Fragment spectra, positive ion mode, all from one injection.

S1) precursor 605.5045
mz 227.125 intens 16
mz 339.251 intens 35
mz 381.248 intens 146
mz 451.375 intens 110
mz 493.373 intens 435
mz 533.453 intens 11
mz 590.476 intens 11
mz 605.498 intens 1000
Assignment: No annotation. tR 22.2 min.

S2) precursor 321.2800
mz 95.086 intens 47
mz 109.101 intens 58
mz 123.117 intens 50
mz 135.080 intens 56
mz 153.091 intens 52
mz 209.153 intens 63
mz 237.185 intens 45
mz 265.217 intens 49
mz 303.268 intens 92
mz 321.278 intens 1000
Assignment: Best ion formula, uncertain: C21H37O2+. Confidence 0.74. tR 22.4 min.
Peaks: 95.086: C7H11+; 109.101: C8H13+; 123.117: C9H15+ (loss of C12H22O2); 135.080: C9H11O+ (loss of C12H26O); 153.091: C9H13O2+ (loss of C12H24); 209.153: C13H21O2+ (loss of C8H16); 237.185: C15H25O2+ (loss of C6H12); 265.217: C17H29O2+ (loss of C4H8); 303.268: C21H35O+ (loss of H2O); 321.278: C21H37O2+ precursor

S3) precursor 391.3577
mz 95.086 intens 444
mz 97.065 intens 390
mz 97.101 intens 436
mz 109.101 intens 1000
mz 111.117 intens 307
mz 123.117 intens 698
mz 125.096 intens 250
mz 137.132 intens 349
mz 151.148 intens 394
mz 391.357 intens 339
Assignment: Level 4: C26H47O2+. tR 23.3 min.
Peaks: 95.086: C7H11+; 97.065: C6H9O+; 97.101: C7H13+; 109.101: C8H13+; 111.117: C8H15+; 123.117: C9H15+; 125.096: C8H13O+; 137.132: C10H17+; 151.148: C11H19+; 391.357: C26H47O2+ precursor

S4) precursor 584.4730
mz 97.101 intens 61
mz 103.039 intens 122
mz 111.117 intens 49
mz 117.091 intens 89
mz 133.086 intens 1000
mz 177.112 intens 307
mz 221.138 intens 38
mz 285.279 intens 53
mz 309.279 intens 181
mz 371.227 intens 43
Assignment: Ion C30H66NO9+, likely [M+NH4]+ of C30H62O9; structure open. Class: Organooxygen compounds. Confidence 0.93. tR 23.7 min.
Chance of each structure for C30H62O9 [M+NH4]+: CCCCCCCCCCCCCCOCCOCCOCCOCCOCCOCCOCCOCCO 58%; none of these 42%
Peaks: 97.101: C7H13+; 103.039: C4H7O3+; 111.117: C8H15+; 117.091: C6H13O2+; 133.086: C6H13O3+; 177.112: C8H17O4+; 285.279: C18H37O2+; 309.279: C20H37O2+; 371.227: C16H35O9+

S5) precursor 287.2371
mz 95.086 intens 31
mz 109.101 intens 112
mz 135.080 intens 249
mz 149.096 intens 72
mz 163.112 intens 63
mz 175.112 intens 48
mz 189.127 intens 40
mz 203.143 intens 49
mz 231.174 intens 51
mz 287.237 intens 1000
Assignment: Ion C20H31O+, likely [M+H]+ of C20H30O; structure open. Confidence 0.84. tR 23.9 min.
Peaks: 95.086: C7H11+ (loss of C13H20O); 109.101: C8H13+ (loss of C12H18O); 135.080: C9H11O+ (loss of C11H20); 149.096: C10H13O+ (loss of C10H18); 163.112: C11H15O+ (loss of C9H16); 175.112: C12H15O+ (loss of C8H16); 189.127: C13H17O+ (loss of C7H14); 203.143: C14H19O+ (loss of C6H12); 231.174: C16H23O+ (loss of C4H8); 287.237: C20H31O+ precursor

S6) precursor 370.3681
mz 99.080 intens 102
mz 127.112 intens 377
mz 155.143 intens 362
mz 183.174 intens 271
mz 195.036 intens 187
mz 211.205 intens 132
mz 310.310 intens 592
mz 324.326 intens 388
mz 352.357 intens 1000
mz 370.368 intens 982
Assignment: Best ion formula, uncertain: C23H48NO2+. Confidence 0.68. tR 24.7 min.
Peaks: 99.080: C6H11O+; 127.112: C8H15O+; 155.143: C10H19O+; 183.174: C12H23O+ (loss of C11H25NO); 211.205: C14H27O+ (loss of C9H21NO); 310.310: C20H40NO+ (loss of C3H8O); 324.326: C21H42NO+ (loss of C2H6O); 352.357: C23H46NO+ (loss of H2O); 370.368: C23H48NO2+ precursor

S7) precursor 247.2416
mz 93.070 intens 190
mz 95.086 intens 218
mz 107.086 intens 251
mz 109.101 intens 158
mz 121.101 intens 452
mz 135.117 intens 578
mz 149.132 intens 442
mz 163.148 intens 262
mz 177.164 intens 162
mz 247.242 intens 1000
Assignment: Composition C18H31+; not identified further. Confidence 1.00. tR 26.0 min.
Peaks: 93.070: C7H9+ (loss of C11H22); 95.086: C7H11+ (loss of C11H20); 107.086: C8H11+ (loss of C10H20); 109.101: C8H13+ (loss of C10H18); 121.101: C9H13+ (loss of C9H18); 135.117: C10H15+ (loss of C8H16); 149.132: C11H17+ (loss of C7H14); 163.148: C12H19+ (loss of C6H12); 177.164: C13H21+ (loss of C5H10); 247.242: C18H31+ precursor

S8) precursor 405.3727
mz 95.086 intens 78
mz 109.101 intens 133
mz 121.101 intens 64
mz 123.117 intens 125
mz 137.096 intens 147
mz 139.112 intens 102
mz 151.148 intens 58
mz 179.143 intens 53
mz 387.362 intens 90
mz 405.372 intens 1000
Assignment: Best ion formula, uncertain: C27H49O2+. Confidence 0.80. tR 26.1 min.
Peaks: 95.086: C7H11+; 109.101: C8H13+; 121.101: C9H13+; 123.117: C9H15+; 137.096: C9H13O+; 139.112: C9H15O+; 151.148: C11H19+; 179.143: C12H19O+; 387.362: C27H47O+ (loss of H2O); 405.372: C27H49O2+ precursor

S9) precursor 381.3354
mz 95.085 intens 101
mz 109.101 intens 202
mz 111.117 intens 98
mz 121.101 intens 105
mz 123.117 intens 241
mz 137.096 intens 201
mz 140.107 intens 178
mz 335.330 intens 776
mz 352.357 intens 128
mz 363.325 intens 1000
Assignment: Composition C24H45O3+; not identified further. Confidence 0.99. tR 26.8 min.
Peaks: 95.085: C7H11+; 109.101: C8H13+; 111.117: C8H15+; 121.101: C9H13+; 123.117: C9H15+; 137.096: C9H13O+; 335.330: C23H43O+ (loss of CH2O2); 363.325: C24H43O2+ (loss of H2O)

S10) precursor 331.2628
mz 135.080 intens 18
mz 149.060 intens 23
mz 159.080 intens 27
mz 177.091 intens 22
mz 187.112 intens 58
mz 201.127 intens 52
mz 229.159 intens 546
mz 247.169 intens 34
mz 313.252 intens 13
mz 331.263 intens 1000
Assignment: Composition C22H35O2+; not identified further. Confidence 0.98. tR 27.8 min.
Peaks: 149.060: C9H9O2+ (loss of C13H26); 159.080: C11H11O+ (loss of C11H24O); 177.091: C11H13O2+ (loss of C11H22); 187.112: C13H15O+ (loss of C9H20O); 201.127: C14H17O+ (loss of C8H18O); 229.159: C16H21O+ (loss of C6H14O); 247.169: C16H23O2+ (loss of C6H12); 331.263: C22H35O2+ precursor

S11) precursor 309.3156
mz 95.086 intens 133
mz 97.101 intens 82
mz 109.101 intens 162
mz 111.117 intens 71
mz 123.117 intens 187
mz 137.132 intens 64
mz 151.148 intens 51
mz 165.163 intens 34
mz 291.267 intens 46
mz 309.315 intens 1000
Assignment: Composition C21H41O+; not identified further. Confidence 1.00. tR 29.8 min.
Peaks: 95.086: C7H11+; 97.101: C7H13+; 109.101: C8H13+; 111.117: C8H15+ (loss of C13H26O); 123.117: C9H15+ (loss of C12H26O); 137.132: C10H17+ (loss of C11H24O); 151.148: C11H19+ (loss of C10H22O); 165.163: C12H21+ (loss of C9H20O); 309.315: C21H41O+ precursor

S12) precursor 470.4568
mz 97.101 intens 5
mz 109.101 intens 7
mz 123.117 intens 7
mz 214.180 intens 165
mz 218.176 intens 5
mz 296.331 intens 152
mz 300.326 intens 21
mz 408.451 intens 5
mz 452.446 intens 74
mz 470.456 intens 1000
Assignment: Composition C29H60NO3+; not identified further. Class: Fatty Acyls. Confidence 0.97. tR 31.2 min.
Chance of each structure for C29H59NO3 [M+H]+: CCCCCCCCCCCCCCCCCC[N+](C)([O-])CCCCCCCCCC(=O)O (in silico) 18%; none of these 82%
Peaks: 123.117: C9H15+; 214.180: C12H24NO2+; 296.331: C20H42N+ (loss of C9H18O3); 300.326: C19H42NO+ (loss of C10H18O2); 452.446: C29H58NO2+ (loss of H2O); 470.456: C29H60NO3+ precursor

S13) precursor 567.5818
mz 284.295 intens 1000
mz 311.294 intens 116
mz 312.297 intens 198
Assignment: Composition C36H75N2O2+; not identified further. Confidence 0.94. tR 31.9 min.
Peaks: 284.295: C18H38NO+; 311.294: C20H39O2+

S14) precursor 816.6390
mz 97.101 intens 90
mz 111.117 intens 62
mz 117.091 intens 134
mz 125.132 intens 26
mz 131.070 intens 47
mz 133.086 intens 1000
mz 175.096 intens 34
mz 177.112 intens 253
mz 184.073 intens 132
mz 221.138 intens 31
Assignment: Ion C42H90NO13+, likely [M+NH4]+ of C42H86O13; structure open. Class: Organooxygen compounds. Confidence 0.93. tR 32.6 min.
Chance of each structure for C42H86O13 [M+NH4]+: CCCCCCCCCCCCCCCCCCOCCOCCOCCOCCOCCOCCOCCOCCOCCOCCOCCOCCO 49%; none of these 51%
Peaks: 97.101: C7H13+; 111.117: C8H15+; 117.091: C6H13O2+; 131.070: C6H11O3+; 133.086: C6H13O3+; 177.112: C8H17O4+; 184.073: C9H12O4+•

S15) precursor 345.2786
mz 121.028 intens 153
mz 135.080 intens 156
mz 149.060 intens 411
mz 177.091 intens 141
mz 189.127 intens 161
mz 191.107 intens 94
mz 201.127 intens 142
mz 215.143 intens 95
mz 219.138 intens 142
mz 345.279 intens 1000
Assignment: Composition C23H37O2+; not identified further. Confidence 0.93. tR 33.7 min.
Peaks: 121.028: C7H5O2+; 135.080: C9H11O+; 149.060: C9H9O2+ (loss of C14H28); 177.091: C11H13O2+ (loss of C12H24); 189.127: C13H17O+ (loss of C10H20O); 191.107: C12H15O2+ (loss of C11H22); 201.127: C14H17O+ (loss of C9H20O); 215.143: C15H19O+ (loss of C8H18O); 219.138: C14H19O2+ (loss of C9H18); 345.279: C23H37O2+ precursor

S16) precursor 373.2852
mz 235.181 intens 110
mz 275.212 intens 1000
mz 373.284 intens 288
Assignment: Ion C23H37N2O2+, likely [M+H]+ of C23H36N2O2; structure open. Confidence 0.91. tR 34.1 min.
Peaks: 235.181: C14H23N2O+ (loss of C9H14O); 275.212: C17H27N2O+ (loss of C6H10O); 373.284: C23H37N2O2+ precursor

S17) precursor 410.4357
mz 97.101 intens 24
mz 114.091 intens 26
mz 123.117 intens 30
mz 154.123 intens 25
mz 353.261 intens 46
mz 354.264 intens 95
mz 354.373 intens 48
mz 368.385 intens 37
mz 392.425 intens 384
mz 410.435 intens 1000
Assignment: Ion C27H56NO+, likely [M+H]+ of C27H55NO; structure open. Confidence 0.86. tR 34.2 min.
Peaks: 97.101: C7H13+; 114.091: C6H12NO+; 123.117: C9H15+; 354.373: C23H48NO+ (loss of C4H8); 392.425: C27H54N+ (loss of H2O); 410.435: C27H56NO+ precursor

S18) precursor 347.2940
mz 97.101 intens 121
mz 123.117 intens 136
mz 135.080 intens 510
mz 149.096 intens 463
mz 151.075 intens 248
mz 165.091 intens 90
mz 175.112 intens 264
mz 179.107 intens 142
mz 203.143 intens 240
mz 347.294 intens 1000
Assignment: Composition C23H39O2+; not identified further. Confidence 0.93. tR 35.4 min.
Peaks: 97.101: C7H13+; 123.117: C9H15+; 135.080: C9H11O+; 149.096: C10H13O+ (loss of C13H26O); 151.075: C9H11O2+ (loss of C14H28); 165.091: C10H13O2+ (loss of C13H26); 175.112: C12H15O+ (loss of C11H24O); 179.107: C11H15O2+ (loss of C12H24); 203.143: C14H19O+ (loss of C9H20O); 347.294: C23H39O2+ precursor

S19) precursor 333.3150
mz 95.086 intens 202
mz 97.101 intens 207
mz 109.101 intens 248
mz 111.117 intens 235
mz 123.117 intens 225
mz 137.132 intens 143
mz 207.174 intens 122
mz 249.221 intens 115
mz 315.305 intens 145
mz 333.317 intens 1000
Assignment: Composition C23H41O+; not identified further. Confidence 0.99. tR 35.7 min.
Peaks: 95.086: C7H11+; 97.101: C7H13+; 109.101: C8H13+; 111.117: C8H15+; 123.117: C9H15+; 137.132: C10H17+ (loss of C13H24O); 207.174: C14H23O+ (loss of C9H18); 249.221: C17H29O+ (loss of C6H12); 315.305: C23H39+ (loss of H2O); 333.317: C23H41O+ precursor

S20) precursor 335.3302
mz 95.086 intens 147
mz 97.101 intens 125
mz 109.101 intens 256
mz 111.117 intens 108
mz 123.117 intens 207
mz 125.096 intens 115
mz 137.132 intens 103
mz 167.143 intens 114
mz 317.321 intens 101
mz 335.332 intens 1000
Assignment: Composition C23H43O+; not identified further. Confidence 1.00. tR 35.8 min.
Peaks: 95.086: C7H11+; 97.101: C7H13+; 109.101: C8H13+; 111.117: C8H15+; 123.117: C9H15+; 125.096: C8H13O+; 137.132: C10H17+ (loss of C13H26O); 167.143: C11H19O+ (loss of C12H24); 317.321: C23H41+ (loss of H2O); 335.332: C23H43O+ precursor

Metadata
Source: Homo sapiens
Acquired on: LTQ Orbitrap Velos
Preparation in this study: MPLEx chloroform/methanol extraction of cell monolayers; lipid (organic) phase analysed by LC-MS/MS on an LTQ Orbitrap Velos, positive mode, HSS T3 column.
Material: primary human airway epithelial cells
Time: 0 h
Treatment: mock infection
Method: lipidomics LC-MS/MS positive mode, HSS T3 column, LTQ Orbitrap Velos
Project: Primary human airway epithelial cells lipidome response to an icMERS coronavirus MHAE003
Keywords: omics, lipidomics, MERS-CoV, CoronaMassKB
